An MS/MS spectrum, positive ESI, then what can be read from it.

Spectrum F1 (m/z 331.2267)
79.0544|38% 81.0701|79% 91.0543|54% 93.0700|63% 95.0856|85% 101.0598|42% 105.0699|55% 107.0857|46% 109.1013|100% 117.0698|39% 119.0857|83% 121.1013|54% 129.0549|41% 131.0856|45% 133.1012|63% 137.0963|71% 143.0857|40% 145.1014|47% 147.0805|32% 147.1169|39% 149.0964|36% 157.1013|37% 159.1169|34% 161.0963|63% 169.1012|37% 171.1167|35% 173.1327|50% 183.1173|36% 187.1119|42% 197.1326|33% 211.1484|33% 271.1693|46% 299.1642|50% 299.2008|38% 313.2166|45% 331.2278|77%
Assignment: Composition C21H31O3+; not identified further. Confidence 1.00. Retention time: 10.1 min.
Assigned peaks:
- 79.0544: C6H7+
- 81.0701: C6H9+
- 91.0543: C7H7+
- 93.0700: C7H9+
- 95.0856: C7H11+
- 101.0598: C5H9O2+
- 105.0699: C8H9+
- 107.0857: C8H11+
- 109.1013: C8H13+
- 117.0698: C9H9+
- 119.0857: C9H11+
- 121.1013: C9H13+
- 129.0549: C6H9O3+
- 131.0856: C10H11+
- 133.1012: C10H13+
- 137.0963: C9H13O+
- 143.0857: C11H11+
- 145.1014: C11H13+
- 147.0805: C10H11O+
- 147.1169: C11H15+
- 149.0964: C10H13O+
- 157.1013: C12H13+
- 159.1169: C12H15+
- 161.0963: C11H13O+
- 169.1012: C13H13+
- 171.1167: C13H15+
- 173.1327: C13H17+
- 183.1173: C14H15+
- 187.1119: C13H15O+
- 197.1326: C15H17+
- 211.1484: C16H19+
- 271.1693: C18H23O2+ loss of C3H8O
- 299.2008: C20H27O2+ loss of CH4O
- 313.2166: C21H29O2+ loss of H2O
- 331.2278: precursor

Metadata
Source given for the study: Ocean Environmental Samples
MS platform: Q Exactive
Method: Q Exactive LC-MS
Project: 220420 PlumesBlooms EnvMetabOrbi
Keywords: Ocean
